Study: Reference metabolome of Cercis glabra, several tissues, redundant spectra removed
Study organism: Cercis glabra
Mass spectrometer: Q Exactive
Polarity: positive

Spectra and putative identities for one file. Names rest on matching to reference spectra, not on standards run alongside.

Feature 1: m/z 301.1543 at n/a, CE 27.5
{"productMz": [81.0705, 146.0599, 156.0808, 159.0679, 160.0755, 183.0675, 184.0754, 196.0754, 209.0831, 210.0913, 224.1066, 238.1222, 284.1276, 301.1530], "I": [126, 275, 86, 81, 163, 261, 554, 993, 195, 194, 394, 291, 999, 96], "annotation": ["C6H9+", "C9H8NO+", "C11H10N+", "", "C10H10NO+", "C12H9NO+•", "C12H10NO+", "C13H10NO+", "C14H11NO+•", "C14H12NO+", "C15H14NO+", "C16H16NO+", "C17H18NO3+", "precursor"]}
Assignment: Level 4: C17H20N2O3 | [M+H]+.

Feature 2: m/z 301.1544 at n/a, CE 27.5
{"productMz": [79.0547, 81.0703, 146.0598, 162.0546, 184.0751, 196.0756, 197.0829, 204.0652, 210.0910, 212.1068, 224.1065, 254.0806, 284.1274, 301.1541], "I": [385, 999, 113, 150, 126, 143, 91, 167, 222, 187, 156, 104, 884, 160], "annotation": ["C6H7+", "C6H9+", "C9H8NO+", "C9H8NO2+", "C12H10NO+", "C13H10NO+", "", "C11H10NO3+", "C14H12NO+", "C14H14NO+", "C15H14NO+", "", "C17H18NO3+", "precursor"]}
Assignment: Ion C17H21N2O3+, likely [M+H]+ of C17H20N2O3; structure open.

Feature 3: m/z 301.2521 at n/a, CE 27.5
{"productMz": [67.0549, 79.0548, 81.0703, 91.0546, 93.0702, 95.0859, 105.0699, 107.0859, 119.0856, 121.1011, 133.1010, 149.1320, 161.1316, 283.2412], "I": [277, 317, 999, 195, 723, 492, 498, 596, 385, 476, 205, 275, 257, 205], "annotation": ["C5H7+", "C6H7+", "C6H9+", "C7H7+", "C7H9+", "C7H11+", "C8H9+", "C8H11+", "C9H11+", "C9H13+", "C10H13+", "C11H17+", "C12H17+", "C21H31+"]}
Assignment: Ion formula C21H33O+; adduct and structure open.

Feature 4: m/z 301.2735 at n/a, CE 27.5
{"productMz": [55.0550, 57.0706, 67.0549, 69.0705, 79.0547, 81.0703, 83.0861, 93.0702, 95.0857, 107.0857, 109.1015, 121.1009, 123.0441, 135.1166], "I": [480, 230, 519, 578, 358, 999, 309, 514, 860, 345, 497, 271, 317, 238], "annotation": ["C4H7+", "C4H9+", "C5H7+", "C5H9+", "C6H7+", "C6H9+", "C6H11+", "C7H9+", "C7H11+", "C8H11+", "C8H13+", "C9H13+", "", "C10H15+"]}
Assignment: Level 3: related to FA 18:2;O, with +H4 (+4.0313 Da). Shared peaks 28, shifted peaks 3. Likely C18H36O3, observed as [M+H]+. Reads as four more hydrogens. The scaffold is a hypothesis.

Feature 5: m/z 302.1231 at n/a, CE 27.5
{"productMz": [67.0549, 69.0341, 69.0705, 81.0342, 85.0288, 95.0494, 97.0287, 109.0285, 112.0759, 140.0704, 154.0859, 182.0808, 206.0808, 248.0910], "I": [546, 262, 218, 74, 448, 763, 413, 106, 692, 999, 92, 489, 102, 72], "annotation": ["C5H7+", "C4H5O+", "C5H9+", "C5H5O+", "C4H5O2+", "C6H7O+", "C5H5O2+", "C6H5O2+", "C6H10NO+", "C7H10NO2+", "C8H12NO2+", "C9H12NO3+", "C11H12NO3+", "C13H14NO4+"]}
Assignment: Ion formula C13H20NO7+; adduct and structure open.

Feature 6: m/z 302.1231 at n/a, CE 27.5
{"productMz": [69.0343, 81.0703, 85.0289, 97.0287, 108.0810, 122.0596, 136.0755, 140.0706, 152.0704, 154.0859, 164.0703, 178.0862, 182.0810, 206.0810], "I": [201, 158, 810, 568, 313, 152, 456, 451, 352, 151, 471, 308, 999, 405], "annotation": ["C4H5O+", "C6H9+", "C4H5O2+", "C5H5O2+", "C7H10N+", "C7H8NO+", "C8H10NO+", "C7H10NO2+", "C8H10NO2+", "C8H12NO2+", "C9H10NO2+", "C10H12NO2+", "C9H12NO3+", "C11H12NO3+"]}
Assignment: Ion formula C13H20NO7+; adduct and structure open.

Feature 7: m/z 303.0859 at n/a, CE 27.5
{"productMz": [165.0545, 214.0621, 227.0333, 242.0567, 256.0720, 257.0799, 285.0751], "I": [40, 67, 67, 92, 40, 71, 999], "annotation": ["", "", "", "", "", "C15H13O4+", "C16H13O5+"]}
Assignment: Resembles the [M+H]+ spectrum of (R)Semivioxanthin (COc1cc(O)c2c(O)c3c(cc2c1)CC(C)OC3=O, m/z 275.0914); the precursor differs by +CO. 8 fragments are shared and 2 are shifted. Ion C16H15O6+, neutral C16H14O6. The link is tentative.

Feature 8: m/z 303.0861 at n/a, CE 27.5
{"productMz": [135.0440, 147.0438, 153.0545, 162.0673, 165.0544, 190.0622, 205.0857, 218.0571, 233.0802, 246.0517, 261.0752, 285.0752], "I": [59, 78, 57, 216, 112, 170, 75, 277, 51, 226, 999, 465], "annotation": ["C8H7O2+", "C9H7O2+", "C8H9O3+", "C10H10O2+•", "C9H9O3+", "C11H10O3+•", "C12H13O3+", "C12H10O4+•", "C13H13O4+", "C13H10O5+•", "C14H13O5+", "C16H13O5+"]}
Assignment: Ion C16H15O6+, likely [M+H]+ of C16H14O6; structure open.

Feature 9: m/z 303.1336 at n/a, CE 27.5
{"productMz": [153.0544, 194.0965, 198.0914, 210.0753, 212.1067, 222.0912, 226.0859, 239.1174, 240.1013, 257.1277, 268.0964, 285.1230, 286.1067, 303.1333], "I": [747, 486, 240, 238, 984, 930, 500, 999, 768, 312, 428, 381, 231, 280], "annotation": ["C8H9O3+", "C14H12N+", "C13H12NO+", "C10H12NO4+", "C14H14NO+", "C15H12NO+", "C14H12NO2+", "C15H15N2O+", "C15H14NO2+", "C15H17N2O2+", "C16H14NO3+", "C16H17N2O3+", "C16H16NO4+", "precursor"]}
Assignment: Ion formula probably C16H19N2O4+.

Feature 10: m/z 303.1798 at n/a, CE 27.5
{"productMz": [81.0704, 93.0702, 97.0651, 105.0701, 107.0858, 119.0856, 121.0648, 139.0752, 147.1166, 165.1268, 175.1115, 193.1219, 217.1220, 235.1323], "I": [597, 999, 345, 651, 410, 381, 404, 338, 855, 362, 585, 342, 487, 338], "annotation": ["C6H9+", "C7H9+", "C6H9O+", "C8H9+", "C8H11+", "C9H11+", "C8H9O+", "C8H11O2+", "C11H15+", "C11H17O+", "C12H15O+", "C12H17O2+", "C14H17O2+", "C14H19O3+"]}
Assignment: Ion C15H27O6+, likely [M+H]+ of C15H26O6; structure open.

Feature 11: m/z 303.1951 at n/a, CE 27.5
{"productMz": [55.0550, 91.0546, 100.1123, 105.0701, 107.0493, 107.0856, 109.1011, 119.0855, 131.0853, 137.0595, 145.1008, 151.0752, 153.0544, 285.1843], "I": [151, 127, 203, 154, 999, 119, 125, 213, 129, 183, 160, 120, 263, 159], "annotation": ["C4H7+", "C7H7+", "", "C8H9+", "C7H7O+", "C8H11+", "C8H13+", "C9H11+", "C10H11+", "C8H9O2+", "C11H13+", "C9H11O2+", "C8H9O3+", "C19H25O2+"]}
Assignment: Ion formula C19H27O3+; adduct and structure open.

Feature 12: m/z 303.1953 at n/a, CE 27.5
{"productMz": [81.0703, 93.0702, 95.0493, 95.0858, 105.0701, 107.0493, 109.0650, 119.0856, 123.0804, 133.1011, 151.0751, 153.0544, 207.1378, 303.1948], "I": [182, 175, 220, 342, 224, 155, 139, 248, 452, 199, 440, 218, 142, 999], "annotation": ["C6H9+", "C7H9+", "C6H7O+", "C7H11+", "C8H9+", "C7H7O+", "C7H9O+", "C9H11+", "C8H11O+", "C10H13+", "C9H11O2+", "C8H9O3+", "C13H19O2+", "precursor"]}
Assignment: Ion formula C19H27O3+; adduct and structure open.

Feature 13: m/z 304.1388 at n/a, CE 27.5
{"productMz": [60.0452, 69.0342, 69.0706, 71.0862, 81.0340, 85.0289, 86.0242, 97.0287, 109.0288, 114.0915, 127.0389, 142.0862, 184.0966, 208.0970], "I": [107, 203, 671, 389, 135, 676, 93, 464, 120, 363, 120, 999, 654, 125], "annotation": ["C2H6NO+", "C4H5O+", "C5H9+", "C5H11+", "C5H5O+", "C4H5O2+", "C3H4NO2+", "C5H5O2+", "C6H5O2+", "C6H12NO+", "C6H7O3+", "C7H12NO2+", "C9H14NO3+", "C11H14NO3+"]}
Assignment: Ion formula C13H22NO7+; adduct and structure open.

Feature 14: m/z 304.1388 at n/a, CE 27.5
{"productMz": [60.0451, 69.0341, 69.0705, 71.0861, 81.0340, 85.0289, 86.0240, 97.0286, 109.0286, 114.0914, 127.0385, 142.0861, 184.0964, 208.0965], "I": [88, 186, 620, 363, 120, 735, 98, 490, 122, 275, 83, 999, 541, 117], "annotation": ["C2H6NO+", "C4H5O+", "C5H9+", "C5H11+", "C5H5O+", "C4H5O2+", "C3H4NO2+", "C5H5O2+", "C6H5O2+", "C6H12NO+", "C6H7O3+", "C7H12NO2+", "C9H14NO3+", "C11H14NO3+"]}
Assignment: Ion formula C13H22NO7+; adduct and structure open.

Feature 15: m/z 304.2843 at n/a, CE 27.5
{"productMz": [56.0503, 57.0706, 58.0659, 60.0451, 71.0861, 74.0606, 85.1017, 88.0761, 118.0863, 122.0812, 152.0703, 256.2628, 286.2726, 304.2840], "I": [200, 180, 113, 69, 79, 170, 33, 660, 123, 82, 200, 616, 34, 999], "annotation": ["C3H6N+", "C4H9+", "C3H8N+", "C2H6NO+", "C5H11+", "C3H8NO+", "C6H13+", "C4H10NO+", "C5H12NO2+", "C4H12NO3+", "", "C16H34NO+", "", "precursor"]}
Assignment: Ion formula C17H38NO3+; adduct and structure open. Class: Organonitrogen compounds.

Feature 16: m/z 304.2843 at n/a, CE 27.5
{"productMz": [57.0707, 70.0658, 71.0860, 87.0443, 88.0761, 102.0916, 107.0494, 121.0643, 151.0753, 242.2475, 286.2731, 304.2842], "I": [179, 282, 56, 36, 367, 244, 37, 34, 74, 707, 52, 999], "annotation": ["C4H9+", "", "C5H11+", "C4H7O2+", "", "", "", "", "", "C15H32NO+", "C17H36NO2+", "precursor"]}
Assignment: Ion formula C17H38NO3+; adduct and structure open.

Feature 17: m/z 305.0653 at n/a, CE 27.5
{"productMz": [85.0289, 121.0284, 123.0441, 139.0388, 149.0232, 153.0181, 157.0646, 185.0592, 203.0341, 213.0544, 231.0648, 241.0490, 259.0595, 287.0546], "I": [115, 159, 512, 92, 999, 568, 95, 199, 102, 240, 917, 147, 794, 373], "annotation": ["", "C7H5O2+", "C7H7O2+", "C7H7O3+", "C8H5O3+", "C7H5O4+", "C11H9O+", "C12H9O2+", "C11H7O4+", "C13H9O3+", "C13H11O4+", "C14H9O4+", "C14H11O5+", "C15H11O6+"]}
Assignment: Level 2: Taxifolin | C15H12O7 | [M+H]+ | c1c(C2Oc3cc(O)cc(O)c3C(=O)C2O)ccc(O)c1O Ambiguous: 2-(3,4-dihydroxyphenyl)-3,5,7-trihydroxy-2,3-dihydrochromen-4-one (O=C1C(O)c2c(O)cc(O)cc2OC1c1ccc(O)c(O)c1) fits too.

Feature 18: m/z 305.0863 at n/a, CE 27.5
{"productMz": [69.0342, 85.0288, 86.0969, 97.0286, 125.0232, 143.0337], "I": [77, 220, 57, 410, 999, 422], "annotation": ["C4H5O+", "C4H5O2+", "", "C5H5O2+", "C6H5O3+", "C6H7O4+"]}
Assignment: Ion C12H17O9+, likely [M+H]+ of C12H16O9; structure open.

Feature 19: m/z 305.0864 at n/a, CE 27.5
{"productMz": [69.0341, 85.0289, 97.0287, 125.0232, 143.0337], "I": [75, 215, 394, 999, 424], "annotation": ["C4H5O+", "C4H5O2+", "C5H5O2+", "C6H5O3+", "C6H7O4+"]}
Assignment: Ion C12H17O9+, likely [M+H]+ of C12H16O9; structure open.

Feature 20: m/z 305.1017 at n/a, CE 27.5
{"productMz": [67.0185, 68.9978, 99.0443, 103.0544, 127.0389, 129.0183, 131.0490, 136.0517, 137.0232, 137.0595, 151.0751, 155.0336, 163.0751, 305.1014], "I": [193, 221, 261, 336, 433, 83, 707, 73, 83, 111, 79, 999, 180, 567], "annotation": ["C4H3O+", "C3HO2+", "C5H7O2+", "C8H7+", "C6H7O3+", "C5H5O4+", "C9H7O+", "", "C7H5O3+", "C8H9O2+", "C9H11O2+", "C7H7O4+", "C10H11O2+", "precursor"]}
Assignment: Ion C16H17O6+, likely [M+H]+ of C16H16O6; structure open.

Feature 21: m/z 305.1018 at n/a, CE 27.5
{"productMz": [144.0567, 159.0802, 174.0672, 189.0907, 217.0856, 245.0803], "I": [55, 56, 199, 52, 919, 999], "annotation": ["", "C11H11O+", "C11H10O2+•", "C12H13O2+", "C13H13O3+", "C14H13O4+"]}
Assignment: Ion C16H17O6+, likely [M+H]+ of C16H16O6; structure open.

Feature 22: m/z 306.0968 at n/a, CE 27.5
{"productMz": [95.0494, 123.0441, 135.0438, 139.0388, 145.0282, 151.0390, 159.0438, 163.0388, 187.0383, 289.0702], "I": [109, 999, 73, 363, 41, 67, 52, 209, 42, 222], "annotation": ["C6H7O+", "C7H7O2+", "C8H7O2+", "C7H7O3+", "C9H5O2+", "C8H7O3+", "C10H7O2+", "C9H7O3+", "C11H7O3+", "C15H13O6+"]}
Assignment: Ion C15H16NO6+, likely [M+NH4]+ of C15H12O6; structure open.

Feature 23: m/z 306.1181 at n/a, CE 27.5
{"productMz": [55.0550, 69.0341, 71.0497, 73.0653, 81.0340, 85.0289, 97.0287, 99.0443, 109.0286, 116.0707, 126.0550, 127.0388, 144.0654, 145.0493], "I": [139, 264, 102, 193, 142, 999, 350, 140, 138, 150, 105, 169, 413, 126], "annotation": ["C4H7+", "C4H5O+", "C4H7O+", "C4H9O+", "C5H5O+", "C4H5O2+", "C5H5O2+", "C5H7O2+", "C6H5O2+", "C5H10NO2+", "C6H8NO2+", "C6H7O3+", "C6H10NO3+", "C6H9O4+"]}
Assignment: Ion formula C12H20NO8+; adduct and structure open.

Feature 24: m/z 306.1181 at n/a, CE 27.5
{"productMz": [69.0342, 71.0497, 73.0654, 81.0340, 83.0497, 85.0289, 97.0287, 99.0443, 109.0287, 116.0708, 126.0551, 127.0391, 144.0653, 186.0757], "I": [266, 101, 211, 143, 101, 999, 377, 148, 121, 170, 99, 150, 419, 95], "annotation": ["C4H5O+", "C4H7O+", "C4H9O+", "C5H5O+", "C5H7O+", "C4H5O2+", "C5H5O2+", "C5H7O2+", "C6H5O2+", "C5H10NO2+", "C6H8NO2+", "C6H7O3+", "C6H10NO3+", "C8H12NO4+"]}
Assignment: Ion formula C12H20NO8+; adduct and structure open.

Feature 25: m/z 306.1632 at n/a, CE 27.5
{"productMz": [57.0707, 59.9910, 86.0605, 106.0654, 116.0530, 145.0428, 201.1054, 306.1627], "I": [999, 138, 186, 680, 196, 97, 357, 82], "annotation": ["C4H9+", "CH2NS+", "C4H8NO+", "C7H8N+", "C5H10NS+", "C5H9N2OS+", "C9H17N2OS+", "precursor"]}
Assignment: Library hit: buprofezin; C16H23N3OS; [M+H]+; CC(C)N1C(=O)N(c2ccccc2)CSC1=NC(C)(C)C.

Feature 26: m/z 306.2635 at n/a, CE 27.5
{"productMz": [56.0504, 57.0707, 58.0659, 72.0814, 74.0606, 86.0604, 88.0761, 104.0708, 132.1019, 162.1124, 166.1072, 214.2163, 258.2421, 306.2632], "I": [75, 93, 106, 41, 76, 73, 646, 57, 190, 39, 34, 578, 195, 999], "annotation": ["C3H6N+", "C4H9+", "C3H8N+", "C4H10N+", "C3H8NO+", "C4H8NO+", "C4H10NO+", "C4H10NO2+", "C6H14NO2+", "C7H16NO3+", "C6H16NO4+", "C13H28NO+", "C15H32NO2+", "precursor"]}
Assignment: Ion formula probably C16H36NO4+.

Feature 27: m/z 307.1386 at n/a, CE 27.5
{"productMz": [55.0551, 59.0499, 81.0705, 83.0862, 85.0290, 85.0653, 103.0393, 109.0650, 127.0754, 128.9859, 145.0858, 146.9961, 240.0179], "I": [107, 77, 171, 106, 433, 762, 999, 95, 362, 51, 643, 42, 51], "annotation": ["C4H7+", "C3H7O+", "C6H9+", "C6H11+", "C4H5O2+", "C5H9O+", "C4H7O3+", "C7H9O+", "C7H11O2+", "", "C7H13O3+", "", ""]}
Assignment: Ion formula C13H23O8+; adduct and structure open.

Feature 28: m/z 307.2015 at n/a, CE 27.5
{"productMz": [133.0885, 148.1119, 307.2013], "I": [111, 999, 64], "annotation": ["", "C10H14N+", "precursor"]}
Assignment: Ion C17H27N2O3+, likely [M+H]+ of C17H26N2O3; structure open.

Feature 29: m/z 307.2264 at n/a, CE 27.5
{"productMz": [55.0550, 67.0549, 79.0547, 81.0704, 91.0546, 93.0701, 95.0494, 95.0858, 105.0702, 109.0649, 119.0854, 133.1007, 275.1999, 307.2256], "I": [86, 163, 348, 999, 109, 100, 82, 125, 157, 276, 114, 99, 250, 104], "annotation": ["C4H7+", "C5H7+", "C6H7+", "C6H9+", "C7H7+", "C7H9+", "C6H7O+", "C7H11+", "C8H9+", "C7H9O+", "C9H11+", "C10H13+", "C18H27O2+", "precursor"]}
Assignment: Formula C19H30O3 ([M+H]+), rings plus double bonds: 5. No structure assigned.

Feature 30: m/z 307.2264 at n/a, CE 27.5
{"productMz": [55.0550, 57.0706, 67.0549, 69.0704, 79.0544, 81.0704, 93.0702, 95.0495, 95.0856, 105.0698, 109.0650, 251.1644, 289.2148, 307.2261], "I": [144, 90, 111, 95, 64, 184, 110, 122, 113, 71, 999, 140, 93, 682], "annotation": ["C4H7+", "C4H9+", "C5H7+", "C5H9+", "C6H7+", "C6H9+", "C7H9+", "C6H7O+", "C7H11+", "C8H9+", "C7H9O+", "", "", "precursor"]}
Assignment: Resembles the [M+H]+ spectrum of FA 18:4 (m/z 277.2162); the precursor differs by +CH2O. 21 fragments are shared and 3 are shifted. So [M+H]+ of C19H30O3. The scaffold is a hypothesis.

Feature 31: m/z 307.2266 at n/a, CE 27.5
{"productMz": [55.0551, 67.0549, 69.0707, 79.0548, 81.0704, 91.0543, 93.0702, 95.0857, 105.0702, 107.0857, 131.0857, 133.1009, 275.2005, 307.2267], "I": [404, 618, 450, 375, 777, 481, 425, 396, 451, 293, 273, 387, 999, 549], "annotation": ["C4H7+", "C5H7+", "C5H9+", "C6H7+", "C6H9+", "C7H7+", "C7H9+", "C7H11+", "C8H9+", "C8H11+", "C10H11+", "C10H13+", "C18H27O2+", "precursor"]}
Assignment: Ion formula C19H31O3+; adduct and structure open.
Possible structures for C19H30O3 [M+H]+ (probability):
- CCC=CCC1C(=O)C=CC1CCCCCCCC(=O)OC: 0.10
- something else: 0.90

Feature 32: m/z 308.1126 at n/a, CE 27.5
{"productMz": [83.0496, 111.0442, 129.0546, 146.0599], "I": [46, 47, 70, 999], "annotation": ["C5H7O+", "C6H7O2+", "C6H9O3+", "C9H8NO+"]}
Assignment: Ion formula C15H18NO6+; adduct and structure open.

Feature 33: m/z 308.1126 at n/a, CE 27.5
{"productMz": [146.0598], "I": [999], "annotation": ["C9H8NO+"]}
Assignment: Ion C15H18NO6+, likely [M+H]+ of C15H17NO6; structure open.
Possible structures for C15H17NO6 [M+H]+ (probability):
- beta-glucosyl-8-hydroxyquinoline, OCC1OC(Oc2cccc3cccnc23)C(O)C(O)C1O: 0.25
- 1-(1-b-Glucopyranosyl)-1H-indole-3-carbaldehyde, O=Cc1cn(C2OC(CO)C(O)C(O)C2O)c2ccccc12: 0.05
- something else: 0.70
